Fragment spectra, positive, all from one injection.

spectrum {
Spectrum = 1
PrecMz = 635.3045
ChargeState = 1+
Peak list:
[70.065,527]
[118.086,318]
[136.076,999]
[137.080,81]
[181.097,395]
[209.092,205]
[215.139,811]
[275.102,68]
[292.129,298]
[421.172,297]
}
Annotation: C29H43N6O10+; most likely C29H42N6O10 as [M+H]+. No structure assigned. Estimated probability 0.97. tR 188 s.
Ranked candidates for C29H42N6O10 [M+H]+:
  0.23 CC(C)C(NC(=O)C1CCCN1C(=O)C(CCC(=O)O)NC(=O)C(CCC(N)=O)NC(=O)C(N)Cc1ccc(O)cc1)C(=O)O (in silico)
  0.77 something else
Peaks:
  70.065 C4H8N+
  118.086 C5H12NO2+
  136.076 C8H10NO+
  181.097 C9H13N2O2+
  209.092 C10H13N2O3+
  215.139 C10H19N2O3+
  275.102 C14H15N2O4+
  292.129 C14H18N3O4+
  421.172 C19H25N4O7+

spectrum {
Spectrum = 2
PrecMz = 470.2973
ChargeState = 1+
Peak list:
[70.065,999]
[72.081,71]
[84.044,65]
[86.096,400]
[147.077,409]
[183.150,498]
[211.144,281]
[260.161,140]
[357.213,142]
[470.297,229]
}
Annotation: C22H40N5O6+; most likely C22H39N5O6 as [M+H]+. No structure assigned. Estimated probability 0.97. tR 188 s.
Peaks:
  70.065 C4H8N+
  72.081 C4H10N+
  84.044 C4H6NO+
  86.096 C5H12N+
  147.077 C5H11N2O3+
  183.150 C10H19N2O+
  211.144 C11H19N2O2+
  260.161 C11H22N3O4+
  357.213 C16H29N4O5+
  470.297 precursor

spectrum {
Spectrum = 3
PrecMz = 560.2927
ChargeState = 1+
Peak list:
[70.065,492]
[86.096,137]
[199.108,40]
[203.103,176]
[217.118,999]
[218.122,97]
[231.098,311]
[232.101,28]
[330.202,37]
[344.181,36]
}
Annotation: C24H42N5O10+; most likely C24H41N5O10 as [M+H]+. No structure assigned. Estimated probability 0.98. tR 189 s.
Ranked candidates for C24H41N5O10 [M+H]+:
  0.20 CCC(C)C(NC(=O)C(CCC(=O)O)NC(=O)C(N)C(C)O)C(=O)N1CCCC1C(=O)NC(C(=O)O)C(C)O (in silico)
  0.80 something else
Peaks:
  70.065 C4H8N+
  86.096 C5H12N+
  203.103 C8H15N2O4+
  217.118 C9H17N2O4+
  231.098 C9H15N2O5+

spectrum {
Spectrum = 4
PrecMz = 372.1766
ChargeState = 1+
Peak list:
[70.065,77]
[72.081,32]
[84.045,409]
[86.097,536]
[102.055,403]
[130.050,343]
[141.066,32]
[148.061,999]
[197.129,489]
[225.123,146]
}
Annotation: C16H26N3O7+; most likely C16H25N3O7 as [M+H]+. No structure assigned. Estimated probability 0.93. tR 189 s.
Ranked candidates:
  0.15 CC(C)CC(NC(=O)C1CCC(=O)N1)C(=O)NC(CCC(=O)O)C(=O)O as [M+H]+ (in silico)
  0.10 Glu-Leu-Glu, CC(C)CC(NC(=O)C(N)CCC(=O)O)C(=O)NC(CCC(=O)O)C(=O)O as [M+H-H2O]+
  0.75 something else
Peaks:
  70.065 C4H8N+
  84.045 C4H6NO+
  86.097 C5H12N+
  102.055 C4H8NO2+
  130.050 C5H8NO3+
  148.061 C5H10NO4+
  197.129 C10H17N2O2+
  225.123 C11H17N2O3+

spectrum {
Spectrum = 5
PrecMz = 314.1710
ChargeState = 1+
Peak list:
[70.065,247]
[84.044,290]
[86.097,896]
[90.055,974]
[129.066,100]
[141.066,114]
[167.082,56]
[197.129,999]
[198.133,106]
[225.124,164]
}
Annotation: The ion is C14H24N3O5+. Estimated probability 1.00. tR 191 s.
Peaks:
  70.065 C4H8N+
  84.044 C4H6NO+
  86.097 C5H12N+
  90.055 C3H8NO2+
  129.066 C5H9N2O2+
  141.066 C6H9N2O2+
  167.082 C8H11N2O2+
  197.129 C10H17N2O2+
  225.124 C11H17N2O3+ (loss of C3H7NO2)

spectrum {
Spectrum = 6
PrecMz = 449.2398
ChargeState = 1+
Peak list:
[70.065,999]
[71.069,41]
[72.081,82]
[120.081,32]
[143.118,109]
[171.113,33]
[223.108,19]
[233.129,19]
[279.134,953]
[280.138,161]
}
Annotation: C22H33N4O6+; most likely C22H32N4O6 as [M+H]+. No structure assigned. Estimated probability 0.96. tR 194 s.
Ranked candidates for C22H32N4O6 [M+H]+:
  0.09 CCC(C)C(NC(=O)CN)C(=O)N1CCCC1C(=O)NC(Cc1ccc(O)cc1)C(=O)O (in silico)
  0.03 CC(C)CC(NC(=O)CN)C(=O)N1CCCC1C(=O)NC(Cc1ccc(O)cc1)C(=O)O (in silico)
  0.88 something else
Peaks:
  70.065 C4H8N+
  72.081 C4H10N+
  143.118 C7H15N2O+
  279.134 C14H19N2O4+

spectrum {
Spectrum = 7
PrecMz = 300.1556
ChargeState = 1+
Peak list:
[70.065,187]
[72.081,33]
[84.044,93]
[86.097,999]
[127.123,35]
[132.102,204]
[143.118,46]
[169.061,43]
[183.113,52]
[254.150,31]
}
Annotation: C13H22N3O5+; most likely C13H21N3O5 as [M+H]+. No structure assigned. Estimated probability 0.74. tR 195 s.
Ranked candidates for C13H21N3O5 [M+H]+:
  0.13 CCC(C)C(NC(=O)CNC(=O)C1CCC(=O)N1)C(=O)O (in silico)
  0.87 something else
Peaks:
  70.065 C4H8N+
  84.044 C4H6NO+
  86.097 C5H12N+
  132.102 C6H14NO2+
  143.118 C7H15N2O+
  169.061 C7H9N2O3+
  183.113 C9H15N2O2+

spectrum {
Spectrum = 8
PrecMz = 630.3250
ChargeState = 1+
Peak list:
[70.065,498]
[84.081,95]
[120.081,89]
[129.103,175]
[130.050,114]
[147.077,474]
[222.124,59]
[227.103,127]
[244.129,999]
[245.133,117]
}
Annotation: C30H44N7O8+; most likely C30H43N7O8 as [M+H]+. No structure assigned. Likely class: Polypeptides. Estimated probability 0.99. tR 198 s.
Ranked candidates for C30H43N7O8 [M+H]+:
  0.23 NCCCCC(NC(=O)C1CCC(=O)N1)C(=O)NC(Cc1ccccc1)C(=O)N1CCCC1C(=O)NC(CCC(N)=O)C(=O)O (in silico)
  0.77 something else
Peaks:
  70.065 C4H8N+
  84.081 C5H10N+
  120.081 C8H10N+
  129.103 C6H13N2O+
  130.050 C5H8NO3+
  147.077 C5H11N2O3+
  222.124 C11H16N3O2+
  227.103 C10H15N2O4+
  244.129 C10H18N3O4+

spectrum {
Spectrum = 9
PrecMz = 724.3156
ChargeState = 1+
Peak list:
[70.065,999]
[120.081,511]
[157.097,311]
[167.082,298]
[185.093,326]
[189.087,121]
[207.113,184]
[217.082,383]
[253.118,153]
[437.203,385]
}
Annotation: C31H46N7O13+; most likely C31H45N7O13 as [M+H]+. No structure assigned. Estimated probability 0.93. tR 199 s.
Ranked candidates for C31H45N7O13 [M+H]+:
  0.20 CC(NC(=O)C(CC(=O)O)NC(=O)C(N)C(C)O)C(=O)N1CCCC1C(=O)NC(CO)C(=O)NC(Cc1ccccc1)C(=O)NC(CO)C(=O)O (in silico)
  0.80 something else
Peaks:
  70.065 C4H8N+
  120.081 C8H10N+
  157.097 C7H13N2O2+
  167.082 C8H11N2O2+
  185.093 C8H13N2O3+
  189.087 C7H13N2O4+
  207.113 C11H15N2O2+
  217.082 C8H13N2O5+
  253.118 C12H17N2O4+

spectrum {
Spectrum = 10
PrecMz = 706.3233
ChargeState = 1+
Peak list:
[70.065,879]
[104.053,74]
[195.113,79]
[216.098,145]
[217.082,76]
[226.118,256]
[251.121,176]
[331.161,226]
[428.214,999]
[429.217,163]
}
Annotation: C32H48N7O9S+; most likely C32H47N7O9S as [M+H]+. No structure assigned. Likely class: Polypeptides. Estimated probability 0.93. tR 200 s.
Ranked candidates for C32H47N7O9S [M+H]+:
  0.19 CSCCC(N)C(=O)NC(Cc1ccccc1)C(=O)N1CCCC1C(=O)N1CCCC1C(=O)NC(CCC(N)=O)C(=O)NC(CO)C(=O)O (in silico)
  0.81 something else
Peaks:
  70.065 C4H8N+
  104.053 C4H10NS+
  195.113 C10H15N2O2+
  216.098 C8H14N3O4+
  217.082 C8H13N2O5+
  251.121 C13H19N2OS+

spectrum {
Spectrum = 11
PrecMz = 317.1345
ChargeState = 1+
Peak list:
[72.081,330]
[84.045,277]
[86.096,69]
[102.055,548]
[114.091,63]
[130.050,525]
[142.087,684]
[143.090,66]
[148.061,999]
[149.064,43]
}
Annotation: C13H21N2O7+; most likely C13H20N2O7 as [M+H]+. No structure assigned. Likely class: Carboxylic acids and derivatives. Estimated probability 0.98. tR 201 s.
Ranked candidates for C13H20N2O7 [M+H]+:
  0.12 CC(=O)C(=O)NC(C(=O)NC(CCC(=O)O)C(=O)O)C(C)C (in silico)
  0.88 something else
Peaks:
  72.081 C4H10N+
  84.045 C4H6NO+
  86.096 C5H12N+
  102.055 C4H8NO2+
  114.091 C6H12NO+
  130.050 C5H8NO3+
  142.087 C7H12NO2+
  148.061 C5H10NO4+

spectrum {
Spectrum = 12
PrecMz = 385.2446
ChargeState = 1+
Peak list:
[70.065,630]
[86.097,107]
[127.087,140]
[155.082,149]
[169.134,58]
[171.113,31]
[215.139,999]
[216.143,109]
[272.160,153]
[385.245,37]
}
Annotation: The ion is C18H33N4O5+. Likely class: Polypeptides. Estimated probability 1.00. tR 201 s.
Peaks:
  70.065 C4H8N+
  86.097 C5H12N+
  127.087 C6H11N2O+
  155.082 C7H11N2O2+
  169.134 C9H17N2O+
  215.139 C10H19N2O3+
  272.160 C12H22N3O4+
  385.245 precursor

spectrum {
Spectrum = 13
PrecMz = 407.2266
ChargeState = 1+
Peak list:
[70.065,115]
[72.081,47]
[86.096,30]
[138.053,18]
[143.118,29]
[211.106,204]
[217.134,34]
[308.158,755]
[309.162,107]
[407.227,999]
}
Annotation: C18H32N4NaO5+; most likely C18H32N4O5 as [M+Na]+. No structure assigned. Estimated probability 0.96. tR 201 s.
Ranked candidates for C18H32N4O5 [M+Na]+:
  0.12 CCC(C)C(N)C(=O)NCC(=O)N1CCCC1C(=O)NC(C(=O)O)C(C)C (in silico)
  0.12 CC(C)CC(N)C(=O)NCC(=O)N1CCCC1C(=O)NC(C(=O)O)C(C)C (in silico)
  0.76 something else
Peaks:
  70.065 C4H8N+
  72.081 C4H10N+
  86.096 C5H12N+
  211.106 C8H16N2NaO3+
  217.134 C13H17N2O+
  308.158 C13H23N3NaO4+ (loss of C5H9NO)
  407.227 precursor

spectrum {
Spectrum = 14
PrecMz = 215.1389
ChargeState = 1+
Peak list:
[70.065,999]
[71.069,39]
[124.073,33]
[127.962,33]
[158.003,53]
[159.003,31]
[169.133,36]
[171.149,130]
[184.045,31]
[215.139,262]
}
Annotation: C10H19N2O3+; most likely C10H18N2O3 as [M+H]+. No structure assigned. Estimated probability 0.90. tR 202 s.
Ranked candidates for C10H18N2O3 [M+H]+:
  0.16 H-Pro-Val-OH, CC(C)C(NC(=O)C1CCCN1)C(=O)O
  0.84 something else
Peaks:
  70.065 C4H8N+
  171.149 C9H19N2O+ (loss of CO2)
  215.139 precursor

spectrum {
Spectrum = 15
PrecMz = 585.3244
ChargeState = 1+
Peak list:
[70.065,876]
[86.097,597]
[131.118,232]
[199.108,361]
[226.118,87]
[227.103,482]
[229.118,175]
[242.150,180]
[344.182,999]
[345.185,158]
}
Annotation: C26H45N6O9+; most likely C26H44N6O9 as [M+H]+. No structure assigned. Estimated probability 0.97. tR 202 s.
Ranked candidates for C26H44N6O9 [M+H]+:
  0.10 CC(C)CC(N)C(=O)NC(CCC(N)=O)C(=O)N1CCCC1C(=O)NC(CCC(=O)O)C(=O)NC(C(=O)O)C(C)C (in silico)
  0.90 something else
Peaks:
  70.065 C4H8N+
  86.097 C5H12N+
  131.118 C6H15N2O+
  199.108 C9H15N2O3+
  226.118 C10H16N3O3+
  227.103 C10H15N2O4+
  229.118 C10H17N2O4+
  242.150 C11H20N3O3+
  344.182 C15H26N3O6+

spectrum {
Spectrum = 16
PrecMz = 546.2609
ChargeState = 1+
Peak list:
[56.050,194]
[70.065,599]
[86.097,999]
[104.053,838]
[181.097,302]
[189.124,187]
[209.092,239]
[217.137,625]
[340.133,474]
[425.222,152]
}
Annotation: C23H40N5O8S+; most likely C23H39N5O8S as [M+H]+. No structure assigned. Estimated probability 0.97. tR 203 s.
Ranked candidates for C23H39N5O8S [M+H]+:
  0.12 CSCCC(NC(=O)C1CCCN1C(=O)C(N)CCC(=O)O)C(=O)NC(CC(C)C)C(=O)NCC(=O)O (in silico)
  0.04 CCC(C)C(NC(=O)C(CCSC)NC(=O)C1CCCN1C(=O)C(N)CCC(=O)O)C(=O)NCC(=O)O (in silico)
  0.84 something else
Peaks:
  56.050 C3H6N+
  70.065 C4H8N+
  86.097 C5H12N+
  104.053 C4H10NS+
  181.097 C9H13N2O2+
  189.124 C8H17N2O3+
  209.092 C10H13N2O3+
  217.137 C10H21N2OS+
  340.133 C15H22N3O4S+

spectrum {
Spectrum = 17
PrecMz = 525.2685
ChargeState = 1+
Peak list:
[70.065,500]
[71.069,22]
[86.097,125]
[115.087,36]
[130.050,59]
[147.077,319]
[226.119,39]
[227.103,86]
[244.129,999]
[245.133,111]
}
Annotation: The ion is C23H37N6O8+. Estimated probability 0.94. tR 204 s.
Peaks:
  70.065 C4H8N+
  86.097 C5H12N+
  130.050 C5H8NO3+
  147.077 C5H11N2O3+
  227.103 C10H15N2O4+
  244.129 C10H18N3O4+

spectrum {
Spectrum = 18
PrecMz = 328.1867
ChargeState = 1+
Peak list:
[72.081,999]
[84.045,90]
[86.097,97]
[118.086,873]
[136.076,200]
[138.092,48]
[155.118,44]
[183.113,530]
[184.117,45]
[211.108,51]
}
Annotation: C15H26N3O5+; most likely C15H25N3O5 as [M+H]+. No structure assigned. Estimated probability 0.91. tR 207 s.
Ranked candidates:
  0.19 CC(C)C(NC(=O)C(NC(=O)C1CCC(=O)N1)C(C)C)C(=O)O as [M+H]+ (in silico)
  0.11 Glu-Val-Val, CC(C)C(NC(=O)C(NC(=O)C(N)CCC(=O)O)C(C)C)C(=O)O as [M+H-H2O]+
  0.70 something else
Peaks:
  72.081 C4H10N+
  84.045 C4H6NO+
  86.097 C5H12N+
  118.086 C5H12NO2+
  136.076 C8H10NO+
  138.092 C8H12NO+
  155.118 C8H15N2O+
  183.113 C9H15N2O2+
  211.108 C10H15N2O3+

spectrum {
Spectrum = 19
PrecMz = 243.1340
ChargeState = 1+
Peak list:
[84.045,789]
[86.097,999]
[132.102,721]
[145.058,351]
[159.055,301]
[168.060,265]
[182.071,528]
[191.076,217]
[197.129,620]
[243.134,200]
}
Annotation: C11H19N2O4+; most likely C11H18N2O4 as [M+H]+. No structure assigned. Estimated probability 0.93. tR 208 s.
Peaks:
  84.045 C4H6NO+
  86.097 C5H12N+
  132.102 C6H14NO2+
  159.055 C9H7N2O+ (loss of C2H12O3)
  197.129 C10H17N2O2+ (loss of CH2O2)
  243.134 precursor

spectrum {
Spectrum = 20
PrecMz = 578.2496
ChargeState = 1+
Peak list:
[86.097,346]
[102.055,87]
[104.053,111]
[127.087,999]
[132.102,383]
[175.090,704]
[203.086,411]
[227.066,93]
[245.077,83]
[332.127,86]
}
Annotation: C23H40N5O10S+; most likely C23H39N5O10S as [M+H]+. No structure assigned. Estimated probability 0.99. tR 209 s.
Ranked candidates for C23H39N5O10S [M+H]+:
  0.10 CCC(C)C(NC(=O)C(CC(=O)O)NC(=O)C(CCC(=O)O)NC(=O)C(CCSC)NC(=O)C(C)N)C(=O)O (in silico)
  0.90 something else
Peaks:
  86.097 C5H12N+
  102.055 C4H8NO2+
  104.053 C4H10NS+
  127.087 C6H11N2O+
  132.102 C6H14NO2+
  175.090 C7H15N2OS+
  227.066 C9H11N2O5+
  245.077 C9H13N2O6+
  332.127 C13H22N3O5S+

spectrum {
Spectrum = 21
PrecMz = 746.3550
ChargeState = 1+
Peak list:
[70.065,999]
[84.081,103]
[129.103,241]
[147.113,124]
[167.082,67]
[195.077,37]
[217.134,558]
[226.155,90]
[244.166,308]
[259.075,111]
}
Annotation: The ion is C35H52N7O9S+. Likely class: Polypeptides. Estimated probability 0.98. tR 209 s.
Peaks:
  70.065 C4H8N+
  84.081 C5H10N+
  129.103 C6H13N2O+
  147.113 C6H15N2O2+
  167.082 C8H11N2O2+
  217.134 C13H17N2O+
  226.155 C11H20N3O2+
  244.166 C11H22N3O3+

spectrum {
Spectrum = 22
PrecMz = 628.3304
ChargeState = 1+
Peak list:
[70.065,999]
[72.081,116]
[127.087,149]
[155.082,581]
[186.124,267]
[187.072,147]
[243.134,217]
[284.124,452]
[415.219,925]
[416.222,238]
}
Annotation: C27H46N7O10+; most likely C27H45N7O10 as [M+H]+. No structure assigned. Likely class: Carboxylic acids and derivatives. Estimated probability 0.93. tR 210 s.
Peaks:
  70.065 C4H8N+
  72.081 C4H10N+
  127.087 C6H11N2O+
  155.082 C7H11N2O2+
  186.124 C8H16N3O2+
  187.072 C7H11N2O4+
  243.134 C11H19N2O4+
  284.124 C12H18N3O5+
  415.219 C18H31N4O7+

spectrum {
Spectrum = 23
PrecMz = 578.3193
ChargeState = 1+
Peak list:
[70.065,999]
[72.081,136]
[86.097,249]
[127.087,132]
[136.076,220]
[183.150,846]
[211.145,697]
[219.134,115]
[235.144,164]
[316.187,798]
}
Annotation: C28H44N5O8+; most likely C28H43N5O8 as [M+H]+. No structure assigned. Estimated probability 0.98. tR 212 s.
Peaks:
  70.065 C4H8N+
  72.081 C4H10N+
  86.097 C5H12N+
  127.087 C6H11N2O+
  136.076 C8H10NO+
  183.150 C10H19N2O+
  211.145 C11H19N2O2+
  219.134 C9H19N2O4+
  235.144 C13H19N2O2+
  316.187 C14H26N3O5+

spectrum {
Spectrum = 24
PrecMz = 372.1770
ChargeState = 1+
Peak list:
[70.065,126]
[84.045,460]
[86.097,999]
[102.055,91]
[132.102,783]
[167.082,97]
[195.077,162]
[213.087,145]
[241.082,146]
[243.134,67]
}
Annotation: The ion is C16H26N3O7+. Estimated probability 1.00. tR 213 s.
Ranked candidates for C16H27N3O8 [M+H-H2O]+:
  0.10 Glu-Glu-Leu, CC(C)CC(NC(=O)C(CCC(=O)O)NC(=O)C(N)CCC(=O)O)C(=O)O
  0.04 Glu-Glu-Ile, CCC(C)C(NC(=O)C(CCC(=O)O)NC(=O)C(N)CCC(=O)O)C(=O)O
  0.86 something else
Peaks:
  70.065 C4H8N+
  84.045 C4H6NO+
  86.097 C5H12N+
  102.055 C4H8NO2+
  132.102 C6H14NO2+
  167.082 C8H11N2O2+
  195.077 C9H11N2O3+
  213.087 C9H13N2O4+
  241.082 C10H13N2O5+
  243.134 C11H19N2O4+

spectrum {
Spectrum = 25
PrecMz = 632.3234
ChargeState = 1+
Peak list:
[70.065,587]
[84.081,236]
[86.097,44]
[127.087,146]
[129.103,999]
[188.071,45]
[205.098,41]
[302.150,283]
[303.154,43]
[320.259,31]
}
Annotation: The ion is C30H46N7O6S+. Likely class: Polypeptides. Estimated probability 0.99. tR 214 s.
Peaks:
  70.065 C4H8N+
  84.081 C5H10N+
  86.097 C5H12N+
  127.087 C6H11N2O+
  129.103 C6H13N2O+
  205.098 C11H13N2O2+

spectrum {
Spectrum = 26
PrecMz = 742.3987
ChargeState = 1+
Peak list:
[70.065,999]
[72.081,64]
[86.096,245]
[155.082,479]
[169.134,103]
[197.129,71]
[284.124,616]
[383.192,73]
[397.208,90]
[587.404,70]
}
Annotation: C33H56N7O12+; most likely C33H55N7O12 as [M+H]+. No structure assigned. Estimated probability 0.96. tR 214 s.
Peaks:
  70.065 C4H8N+
  72.081 C4H10N+
  86.096 C5H12N+
  155.082 C7H11N2O2+
  169.134 C9H17N2O+
  197.129 C10H17N2O2+
  284.124 C12H18N3O5+
  383.192 C16H31O10+

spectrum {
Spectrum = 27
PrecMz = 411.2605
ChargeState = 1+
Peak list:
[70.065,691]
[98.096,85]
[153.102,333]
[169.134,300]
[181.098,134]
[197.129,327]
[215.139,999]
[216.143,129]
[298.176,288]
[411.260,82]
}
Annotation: C20H35N4O5+; most likely C20H34N4O5 as [M+H]+. No structure assigned. Estimated probability 0.98. tR 215 s.
Peaks:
  70.065 C4H8N+
  98.096 C6H12N+
  153.102 C8H13N2O+
  169.134 C9H17N2O+
  181.098 C9H13N2O2+
  197.129 C10H17N2O2+
  215.139 C10H19N2O3+
  298.176 C14H24N3O4+
  411.260 precursor

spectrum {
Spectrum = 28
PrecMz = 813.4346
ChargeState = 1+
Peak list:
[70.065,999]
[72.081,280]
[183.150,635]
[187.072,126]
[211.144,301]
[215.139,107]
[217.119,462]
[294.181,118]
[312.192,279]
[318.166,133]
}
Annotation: C36H61N8O13+; most likely C36H60N8O13 as [M+H]+. No structure assigned. Estimated probability 0.96. tR 215 s.
Peaks:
  70.065 C4H8N+
  72.081 C4H10N+
  183.150 C10H19N2O+
  187.072 C7H11N2O4+
  211.144 C11H19N2O2+
  215.139 C10H19N2O3+
  217.119 C9H17N2O4+
  294.181 C13H22N6O2+•
  312.192 C15H26N3O4+
  318.166 C13H24N3O6+

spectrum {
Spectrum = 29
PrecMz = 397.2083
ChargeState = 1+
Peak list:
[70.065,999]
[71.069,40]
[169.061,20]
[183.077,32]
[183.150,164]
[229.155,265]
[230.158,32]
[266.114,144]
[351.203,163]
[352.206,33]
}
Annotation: C18H29N4O6+; most likely C18H28N4O6 as [M+H]+. No structure assigned. Estimated probability 0.91. tR 215 s.
Ranked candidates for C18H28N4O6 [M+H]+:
  0.11 CCC(C)C(NC(=O)C1CCCN1C(=O)CNC(=O)C1CCC(=O)N1)C(=O)O (in silico)
  0.03 CC(C)CC(NC(=O)C1CCCN1C(=O)CNC(=O)C1CCC(=O)N1)C(=O)O (in silico)
  0.86 something else
Peaks:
  70.065 C4H8N+
  183.150 C10H19N2O+
  229.155 C11H21N2O3+
  266.114 C12H16N3O4+
  351.203 C17H27N4O4+ (loss of CH2O2)

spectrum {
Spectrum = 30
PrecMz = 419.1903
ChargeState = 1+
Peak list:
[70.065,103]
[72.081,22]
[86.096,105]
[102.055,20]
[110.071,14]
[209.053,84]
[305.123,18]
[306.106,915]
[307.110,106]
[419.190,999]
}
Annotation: C18H28N4NaO6+; most likely C18H28N4O6 as [M+Na]+. No structure assigned. Likely class: Polypeptides. Estimated probability 0.98. tR 216 s.
Ranked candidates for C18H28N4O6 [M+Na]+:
  0.10 CCC(C)C(NC(=O)C1CCCN1C(=O)CNC(=O)C1CCC(=O)N1)C(=O)O (in silico)
  0.04 CC(C)CC(NC(=O)C1CCCN1C(=O)CNC(=O)C1CCC(=O)N1)C(=O)O (in silico)
  0.86 something else
Peaks:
  70.065 C4H8N+
  86.096 C5H12N+
  209.053 C7H10N2NaO4+
  306.106 C12H17N3NaO5+
  419.190 precursor

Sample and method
Organism: Staphylococcus aureus
Acquired on: Q Exactive
Preparation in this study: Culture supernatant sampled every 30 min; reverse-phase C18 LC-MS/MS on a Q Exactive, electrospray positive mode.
This injection: method: C18 reverse phase, positive ESI, Q Exactive; material: culture supernatant; medium: cation-adjusted Mueller-Hinton broth; strain: USA300; time: 30 min
Study: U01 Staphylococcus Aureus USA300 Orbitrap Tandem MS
